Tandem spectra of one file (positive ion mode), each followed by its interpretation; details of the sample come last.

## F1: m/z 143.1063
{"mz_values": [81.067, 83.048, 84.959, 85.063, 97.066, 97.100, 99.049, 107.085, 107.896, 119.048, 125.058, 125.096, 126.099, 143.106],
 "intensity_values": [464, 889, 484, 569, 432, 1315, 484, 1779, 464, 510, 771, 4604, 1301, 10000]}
Composition C8H15O2+; not identified further. Estimated probability 0.97. It comes off at 84 s.
Fragment ions: 143.106: precursor | 125.096: C8H13O+ loss of H2O | 107.085: C8H11+ loss of 2 H2O | 83.048: C5H7O+ loss of C3H8O
Ranked candidates for C8H14O2 [M+H]+: CCCC1CCCC(=O)O1, p=0.21 | gamma-Octanolactone, CCCCC1CCC(=O)O1, p=0.09 | 2,3,3a,4,5,6,7,7a-octahydro-1-benzofuran-2-ol, OC1CC2CCCCC2O1, p=0.04 | 7-ethyloxepan-2-one, CCC1CCCCC(=O)O1, p=0.03 | other, p=0.63

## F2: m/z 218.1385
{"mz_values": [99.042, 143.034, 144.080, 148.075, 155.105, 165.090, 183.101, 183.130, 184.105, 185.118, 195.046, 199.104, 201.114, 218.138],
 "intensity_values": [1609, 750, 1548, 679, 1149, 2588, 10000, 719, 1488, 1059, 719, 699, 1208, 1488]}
Composition C10H20NO4+; not identified further. Estimated probability 0.99. It comes off at 116 s.
Fragment ions: 218.138: precursor | 183.101: C10H15O3+ loss of H2O + NH3 | 165.090: C10H13O2+ loss of 2 H2O + NH3 | 148.075: C9H10NO+ loss of CH10O3

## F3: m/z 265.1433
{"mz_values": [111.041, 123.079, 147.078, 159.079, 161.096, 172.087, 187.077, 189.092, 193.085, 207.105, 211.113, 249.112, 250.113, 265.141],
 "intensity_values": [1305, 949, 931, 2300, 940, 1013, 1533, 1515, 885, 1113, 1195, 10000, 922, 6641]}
Composition C15H21O4+; not identified further. Estimated probability 0.97. It comes off at 155 s.
Fragment ions: 265.141: precursor | 249.112: C14H17O4+ loss of CH4 | 193.085: C11H13O3+ loss of C4H8O | 172.087: C12H12O+• | 161.096: C11H13O+ | 123.079: C8H11O+
Ranked candidates for C15H20O4 [M+H]+: Michelenolide, C=C1C(=O)OC2C1CCC1(C)OC1CCC1(C)OC21, p=0.13 | 11,13-Dehydroeriolin, C=C1C(=O)OC2CC3(C)OC3CCC3(C)OC3CC12, p=0.07 | 14-Hydroxy-Parthenolide, C=C1C(=O)OC2C1CCC(CO)=CCCC1(C)OC21, p=0.04 | C=C1C(=O)OC2C1C(O)CC(C)=CCCC1(C)OC21, p=0.03 | other, p=0.73

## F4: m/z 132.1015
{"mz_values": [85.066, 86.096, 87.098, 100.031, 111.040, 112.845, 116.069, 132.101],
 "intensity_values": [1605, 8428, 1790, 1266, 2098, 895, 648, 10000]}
Ion C6H14NO2+, likely [M+H]+ of C6H13NO2; structure open. Class: Carboxylic acids and derivatives. Estimated probability 0.93. It comes off at 171 s.
Fragment ions: 132.101: precursor | 86.096: C5H12N+ loss of CH2O2
Ranked candidates for C6H13NO2 [M+H]+: Leucine, CC(C)CC(N)C(=O)O, p=0.26 | Isoleucine, CCC(C)C(N)C(=O)O, p=0.04 | other, p=0.70

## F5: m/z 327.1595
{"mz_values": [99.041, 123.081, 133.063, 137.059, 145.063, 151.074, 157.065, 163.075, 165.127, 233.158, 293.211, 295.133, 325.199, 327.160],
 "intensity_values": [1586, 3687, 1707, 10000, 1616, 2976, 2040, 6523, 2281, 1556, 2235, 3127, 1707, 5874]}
Composition C20H23O4+; not identified further. Estimated probability 0.99. It comes off at 180 s.
Fragment ions: 327.160: precursor | 295.133: C19H19O3+ loss of CH4O | 165.127: C11H17O+ | 163.075: C10H11O2+ | 157.065: C11H9O+ | 151.074: C9H11O2+ | 137.059: C8H9O2+ | 123.081: C8H11O+
Ranked candidates for C20H26O6 [M+H-2H2O]+: Secoisolariciresinol, COc1cc(CC(CO)C(CO)Cc2ccc(O)c(OC)c2)ccc1O, p=0.30 | other, p=0.70

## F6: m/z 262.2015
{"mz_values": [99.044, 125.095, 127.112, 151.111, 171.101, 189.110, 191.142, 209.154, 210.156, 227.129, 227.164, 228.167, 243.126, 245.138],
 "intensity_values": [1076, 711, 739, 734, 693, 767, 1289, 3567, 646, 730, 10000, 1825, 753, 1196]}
Ion C13H28NO4+, likely [M+NH4]+ of C13H24O4; structure open. Estimated probability 0.94. It comes off at 181 s.
Fragment ions: 227.164: C13H23O3+ loss of H2O + NH3 | 209.154: C13H21O2+ loss of 2 H2O + NH3 | 191.142: C13H19O+ loss of H9NO3 | 189.110: C9H17O4+ loss of C4H11N | 151.111: C10H15O+ | 127.112: C8H15O+ | 125.095: C8H13O+ | 99.044: C5H7O2+

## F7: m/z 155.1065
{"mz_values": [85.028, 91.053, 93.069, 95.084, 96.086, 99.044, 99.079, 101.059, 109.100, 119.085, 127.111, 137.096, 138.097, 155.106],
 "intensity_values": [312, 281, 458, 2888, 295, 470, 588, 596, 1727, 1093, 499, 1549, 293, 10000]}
Composition C9H15O2+; not identified further. Estimated probability 1.00. It comes off at 227 s.
Fragment ions: 155.106: precursor | 137.096: C9H13O+ loss of H2O | 127.111: C8H15O+ loss of CO | 119.085: C9H11+ loss of 2 H2O | 109.100: C8H13+ loss of CH2O2 | 101.059: C5H9O2+ loss of C4H6 | 99.044: C5H7O2+ loss of C4H8 | 95.084: C7H11+ loss of C2H4O2 | 93.069: C7H9+ loss of C2H6O2 | 85.028: C4H5O2+ loss of C5H10

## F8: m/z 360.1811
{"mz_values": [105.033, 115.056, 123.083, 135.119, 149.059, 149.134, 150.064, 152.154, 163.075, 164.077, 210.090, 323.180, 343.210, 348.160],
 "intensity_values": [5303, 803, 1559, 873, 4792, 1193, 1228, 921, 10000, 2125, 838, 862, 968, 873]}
Composition C20H26NO5+; not identified further. Estimated probability 0.94. It comes off at 336 s.
Fragment ions: 210.090: C14H12NO+ | 163.075: C10H11O2+ | 149.059: C9H9O2+ | 105.033: C7H5O+
Ranked candidates for C20H22O5 [M+NH4]+: Di(propylene glycol) dibenzoate, CC(COCC(C)OC(=O)c1ccccc1)OC(=O)c1ccccc1, p=0.31 | 2-(2-benzoyloxypropoxy)propyl benzoate, CC(COC(=O)c1ccccc1)OCC(C)OC(=O)c1ccccc1, p=0.05 | other, p=0.64

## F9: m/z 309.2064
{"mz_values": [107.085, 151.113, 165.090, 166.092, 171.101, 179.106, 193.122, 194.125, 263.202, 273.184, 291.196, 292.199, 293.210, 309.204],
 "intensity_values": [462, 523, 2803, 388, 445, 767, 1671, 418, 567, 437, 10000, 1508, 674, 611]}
Ion C18H29O4+, likely [M+H]+ of C18H28O4; structure open. Estimated probability 0.95. It comes off at 353 s.
Fragment ions: 309.204: precursor | 291.196: C18H27O3+ loss of H2O | 273.184: C18H25O2+ loss of 2 H2O | 193.122: C12H17O2+ | 179.106: C11H15O2+ | 171.101: C9H15O3+ | 165.090: C10H13O2+ | 107.085: C8H11+
Ranked candidates for C18H28O4 [M+H]+: CCCc1oc(C(=O)CCCCCCCC(=O)O)c(C)c1C (in silico), p=0.13 | other, p=0.87

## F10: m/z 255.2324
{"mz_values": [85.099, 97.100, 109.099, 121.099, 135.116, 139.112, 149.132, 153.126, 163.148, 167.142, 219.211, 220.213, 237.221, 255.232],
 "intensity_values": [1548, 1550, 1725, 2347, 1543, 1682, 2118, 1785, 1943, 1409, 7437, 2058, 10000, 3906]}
Composition C16H31O2+; not identified further. Estimated probability 1.00. It comes off at 438 s.
Fragment ions: 255.232: precursor | 237.221: C16H29O+ loss of H2O | 219.211: C16H27+ loss of 2 H2O | 167.142: C11H19O+ loss of C5H12O | 153.126: C10H17O+ | 139.112: C9H15O+ | 135.116: C10H15+ | 97.100: C7H13+

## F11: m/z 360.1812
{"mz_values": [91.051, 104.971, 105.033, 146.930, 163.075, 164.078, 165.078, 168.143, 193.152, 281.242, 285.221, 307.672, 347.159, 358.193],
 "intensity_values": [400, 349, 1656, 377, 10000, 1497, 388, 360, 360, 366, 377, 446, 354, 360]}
Composition C20H26NO5+; not identified further. Estimated probability 0.97. It comes off at 440 s.
Fragment ions: 163.075: C10H11O2+ | 105.033: C7H5O+

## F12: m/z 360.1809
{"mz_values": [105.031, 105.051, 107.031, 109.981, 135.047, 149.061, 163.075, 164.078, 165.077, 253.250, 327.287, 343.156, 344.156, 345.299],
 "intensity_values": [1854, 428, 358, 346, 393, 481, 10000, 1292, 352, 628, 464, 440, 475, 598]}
Composition C20H26NO5+; not identified further. Estimated probability 0.96. It comes off at 454 s.
Fragment ions: 163.075: C10H11O2+

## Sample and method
Source: Homo sapiens
Mass spectrometer: maXis
Study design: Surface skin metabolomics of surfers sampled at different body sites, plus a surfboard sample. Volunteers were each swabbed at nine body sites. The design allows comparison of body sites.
Preparation in this study: Swab samples analyzed by LC-MS on a C18 column in positive mode, maXis instrument.
This injection: material: skin swab, head; method: C18 column, positive mode, maXis
Data set: Surferbiome London
